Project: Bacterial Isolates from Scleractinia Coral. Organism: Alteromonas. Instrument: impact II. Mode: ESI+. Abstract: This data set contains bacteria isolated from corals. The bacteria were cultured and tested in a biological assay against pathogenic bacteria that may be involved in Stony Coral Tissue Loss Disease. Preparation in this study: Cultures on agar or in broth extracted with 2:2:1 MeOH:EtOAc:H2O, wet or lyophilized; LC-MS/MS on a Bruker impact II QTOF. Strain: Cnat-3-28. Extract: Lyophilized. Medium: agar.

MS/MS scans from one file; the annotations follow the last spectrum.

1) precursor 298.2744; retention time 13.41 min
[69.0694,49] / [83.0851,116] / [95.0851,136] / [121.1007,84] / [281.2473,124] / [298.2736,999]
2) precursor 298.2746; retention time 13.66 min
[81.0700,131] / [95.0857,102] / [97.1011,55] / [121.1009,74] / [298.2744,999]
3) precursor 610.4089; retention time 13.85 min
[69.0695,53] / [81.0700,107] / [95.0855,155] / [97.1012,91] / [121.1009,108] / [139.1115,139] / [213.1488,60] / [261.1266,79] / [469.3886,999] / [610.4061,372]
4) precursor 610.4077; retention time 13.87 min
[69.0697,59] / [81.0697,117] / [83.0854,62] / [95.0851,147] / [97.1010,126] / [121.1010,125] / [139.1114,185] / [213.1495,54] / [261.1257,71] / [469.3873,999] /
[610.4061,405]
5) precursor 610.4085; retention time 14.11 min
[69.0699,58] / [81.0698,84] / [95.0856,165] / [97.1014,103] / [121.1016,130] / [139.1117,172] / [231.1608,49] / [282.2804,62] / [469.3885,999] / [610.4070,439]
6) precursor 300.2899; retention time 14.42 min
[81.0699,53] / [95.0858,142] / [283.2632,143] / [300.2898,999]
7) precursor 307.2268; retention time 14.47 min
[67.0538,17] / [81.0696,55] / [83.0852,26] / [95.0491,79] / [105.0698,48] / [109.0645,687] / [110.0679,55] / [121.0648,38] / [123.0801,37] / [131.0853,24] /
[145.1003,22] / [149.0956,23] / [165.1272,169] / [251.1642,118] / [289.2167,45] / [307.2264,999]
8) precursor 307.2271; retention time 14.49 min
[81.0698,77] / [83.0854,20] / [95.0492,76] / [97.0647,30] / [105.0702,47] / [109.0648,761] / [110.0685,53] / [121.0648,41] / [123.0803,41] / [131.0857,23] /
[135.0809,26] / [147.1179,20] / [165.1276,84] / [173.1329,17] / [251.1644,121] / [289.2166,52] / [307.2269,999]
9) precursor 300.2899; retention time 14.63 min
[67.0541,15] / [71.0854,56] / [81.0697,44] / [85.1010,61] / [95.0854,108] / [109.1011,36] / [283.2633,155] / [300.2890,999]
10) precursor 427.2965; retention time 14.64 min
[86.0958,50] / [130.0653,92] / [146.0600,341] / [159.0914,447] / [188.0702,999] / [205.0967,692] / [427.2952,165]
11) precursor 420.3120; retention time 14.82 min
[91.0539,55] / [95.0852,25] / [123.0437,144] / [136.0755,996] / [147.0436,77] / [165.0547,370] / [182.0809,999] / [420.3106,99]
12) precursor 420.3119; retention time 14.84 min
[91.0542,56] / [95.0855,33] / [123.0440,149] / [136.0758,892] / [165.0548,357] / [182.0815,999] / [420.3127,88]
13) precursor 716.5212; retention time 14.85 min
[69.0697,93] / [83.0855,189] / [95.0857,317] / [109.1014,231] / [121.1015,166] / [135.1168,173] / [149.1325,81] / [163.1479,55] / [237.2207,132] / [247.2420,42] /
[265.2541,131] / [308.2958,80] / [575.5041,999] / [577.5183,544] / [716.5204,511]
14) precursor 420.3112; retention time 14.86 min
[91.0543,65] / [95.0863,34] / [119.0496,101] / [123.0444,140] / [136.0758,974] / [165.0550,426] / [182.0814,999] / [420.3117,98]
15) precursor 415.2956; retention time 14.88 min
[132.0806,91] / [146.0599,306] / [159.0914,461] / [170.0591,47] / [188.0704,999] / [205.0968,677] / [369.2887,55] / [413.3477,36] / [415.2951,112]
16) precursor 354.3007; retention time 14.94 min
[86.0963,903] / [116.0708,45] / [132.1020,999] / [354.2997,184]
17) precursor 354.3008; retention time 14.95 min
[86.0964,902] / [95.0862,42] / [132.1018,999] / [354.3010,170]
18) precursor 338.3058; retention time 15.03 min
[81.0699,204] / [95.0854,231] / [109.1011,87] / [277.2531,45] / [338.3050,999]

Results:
1 (298.2744): The ion is C18H36NO2+.
Peaks:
- m/z 298.2736 C18H36NO2+ precursor
- m/z 281.2473 C18H33O2+ (NH3 lost)
- m/z 95.0851 C7H11+
- m/z 83.0851 C6H11+
- m/z 69.0694 C5H9+
2 (298.2746): The ion is C18H36NO2+.
Peaks:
- m/z 298.2744 C18H36NO2+ precursor
- m/z 97.1011 C7H13+
- m/z 95.0857 C7H11+
- m/z 81.0700 C6H9+
3 (610.4089): The ion is C30H61NO9P+. Likely class: Glycerophospholipids.
Peaks:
- m/z 610.4061 C30H61NO9P+ precursor
- m/z 469.3886 C28H53O5+
- m/z 261.1266 C19H17O+
- m/z 213.1488 C12H21O3+
- m/z 139.1115 C9H15O+
- m/z 97.1012 C7H13+
- m/z 95.0855 C7H11+
- m/z 81.0700 C6H9+
- m/z 69.0695 C5H9+
4 (610.4077): The ion is C30H61NO9P+. Likely class: Glycerophospholipids.
Peaks:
- m/z 610.4061 C30H61NO9P+ precursor
- m/z 469.3873 C28H53O5+
- m/z 213.1495 C12H21O3+
- m/z 139.1114 C9H15O+
- m/z 97.1010 C7H13+
- m/z 95.0851 C7H11+
- m/z 83.0854 C6H11+
- m/z 81.0697 C6H9+
- m/z 69.0697 C5H9+
5 (610.4085): The ion is C30H61NO9P+. Likely class: Glycerophospholipids.
Peaks:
- m/z 610.4070 C30H61NO9P+ precursor
- m/z 469.3885 C28H53O5+
- m/z 282.2804 C18H36NO+
- m/z 139.1117 C9H15O+
- m/z 97.1014 C7H13+
- m/z 95.0856 C7H11+
- m/z 81.0698 C6H9+
- m/z 69.0699 C5H9+
6 (300.2899): The ion is C18H38NO2+.
Peaks:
- m/z 300.2898 C18H38NO2+ precursor
- m/z 283.2632 C18H35O2+ (NH3 lost)
- m/z 95.0858 C7H11+
- m/z 81.0699 C6H9+
7 (307.2268): The ion is C19H31O3+.
Peaks:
- m/z 307.2264 C19H31O3+ precursor
- m/z 289.2167 C19H29O2+ (H2O lost)
- m/z 251.1642 C15H23O3+ (C4H8 lost)
- m/z 165.1272 C11H17O+
- m/z 123.0801 C8H11O+
- m/z 121.0648 C8H9O+
- m/z 109.0645 C7H9O+
- m/z 105.0698 C8H9+
- m/z 95.0491 C6H7O+
- m/z 81.0696 C6H9+
8 (307.2271): The ion is C19H31O3+.
Peaks:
- m/z 307.2269 C19H31O3+ precursor
- m/z 289.2166 C19H29O2+ (H2O lost)
- m/z 251.1644 C15H23O3+ (C4H8 lost)
- m/z 165.1276 C11H17O+
- m/z 123.0803 C8H11O+
- m/z 121.0648 C8H9O+
- m/z 109.0648 C7H9O+
- m/z 105.0702 C8H9+
- m/z 95.0492 C6H7O+
- m/z 81.0698 C6H9+
9 (300.2899): The ion is C18H38NO2+. Likely class: Organonitrogen compounds.
Peaks:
- m/z 300.2890 C18H38NO2+ precursor
- m/z 283.2633 C18H35O2+ (NH3 lost)
- m/z 109.1011 C8H13+
- m/z 95.0854 C7H11+
- m/z 85.1010 C6H13+
- m/z 81.0697 C6H9+
- m/z 71.0854 C5H11+
- m/z 67.0541 C5H7+
10 (427.2965): C26H39N2O3+; most likely C26H38N2O3 as [M+H]+. No structure assigned. Likely class: Carboxylic acids and derivatives.
Peaks:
- m/z 427.2952 C26H39N2O3+ precursor
- m/z 205.0967 C11H13N2O2+
- m/z 188.0702 C11H10NO2+
- m/z 159.0914 C10H11N2+
- m/z 146.0600 C9H8NO+
- m/z 130.0653 C9H8N+
- m/z 86.0958 C5H12N+
11 (420.3120): Level 2: Tyr-C16:0 | C25H41NO4 | [M+H]+ | CCCCCCCCCCCCCCCC(=O)NC(Cc1ccc(O)cc1)C(=O)O Chain isomers are possible. (Organic acids and derivatives / Carboxylic acids and derivatives).
Peaks:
- m/z 420.3106 C25H42NO4+ precursor
- m/z 182.0809 C9H12NO3+
- m/z 165.0547 C9H9O3+
- m/z 147.0436 C9H7O2+
- m/z 136.0755 C8H10NO+
- m/z 123.0437 C7H7O2+
- m/z 95.0852 C7H11+
- m/z 91.0539 C7H7+
12 (420.3119): Level 2: Tyr-C16:0 | C25H41NO4 | [M+H]+ | CCCCCCCCCCCCCCCC(=O)NC(Cc1ccc(O)cc1)C(=O)O Branching and double-bond position are not determined by this spectrum.
Peaks:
- m/z 420.3127 C25H42NO4+ precursor
- m/z 182.0815 C9H12NO3+
- m/z 165.0548 C9H9O3+
- m/z 136.0758 C8H10NO+
- m/z 123.0440 C7H7O2+
- m/z 95.0855 C7H11+
- m/z 91.0542 C7H7+
13 (716.5212): Fragments are those of a phosphatidylethanolamine. Mass fits PE 34:2, C39H74NO8P, as [M+H]+. Sum composition; the individual chains are not resolved.
Peaks:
- m/z 716.5204 C39H75NO8P+ precursor
- m/z 577.5183 C37H69O4+
- m/z 575.5041 C37H67O4+
- m/z 308.2958 C20H38NO+
- m/z 247.2420 C18H31+
- m/z 237.2207 C16H29O+
- m/z 163.1479 C12H19+
- m/z 149.1325 C11H17+
- m/z 109.1014 C8H13+
- m/z 95.0857 C7H11+
- m/z 83.0855 C6H11+
- m/z 69.0697 C5H9+
14 (420.3112): Tyr-C16:0, C25H41NO4, [M+H]+, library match (level 2). SMILES CCCCCCCCCCCCCCCC(=O)NC(Cc1ccc(O)cc1)C(=O)O Chain, branch and double-bond positions are not determined.
Peaks:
- m/z 420.3117 C25H42NO4+ precursor
- m/z 182.0814 C9H12NO3+
- m/z 165.0550 C9H9O3+
- m/z 136.0758 C8H10NO+
- m/z 123.0444 C7H7O2+
- m/z 119.0496 C8H7O+
- m/z 95.0863 C7H11+
- m/z 91.0543 C7H7+
15 (415.2956): Trp-C14:0, C25H38N2O3, [M+H]+, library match (level 2). SMILES CCCCCCCCCCCCCC(=O)NC(Cc1c[nH]c2ccccc12)C(=O)O Branching and double-bond position are not determined by this spectrum.
Peaks:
- m/z 415.2951 C25H39N2O3+ precursor
- m/z 369.2887 C24H37N2O+ (CH2O2 lost)
- m/z 205.0968 C11H13N2O2+
- m/z 188.0704 C11H10NO2+
- m/z 170.0591 C11H8NO+
- m/z 159.0914 C10H11N2+
- m/z 146.0599 C9H8NO+
- m/z 132.0806 C9H10N+
16 (354.3007): C21H40NO3+; most likely C21H39NO3 as [M+H]+. No structure assigned. Likely class: Carboxylic acids and derivatives.
Peaks:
- m/z 354.2997 C21H40NO3+ precursor
- m/z 132.1020 C6H14NO2+
- m/z 116.0708 C5H10NO2+
- m/z 86.0963 C5H12N+
17 (354.3008): C21H40NO3+; most likely C21H39NO3 as [M+H]+. No structure assigned. Likely class: Carboxylic acids and derivatives.
Peaks:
- m/z 354.3010 C21H40NO3+ precursor
- m/z 132.1018 C6H14NO2+
- m/z 95.0862 C7H11+
- m/z 86.0964 C5H12N+
18 (338.3058): The ion is C21H40NO2+.
Peaks:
- m/z 338.3050 C21H40NO2+ precursor
- m/z 277.2531 C19H33O+ (C2H7NO lost)
- m/z 109.1011 C8H13+
- m/z 95.0854 C7H11+
- m/z 81.0699 C6H9+
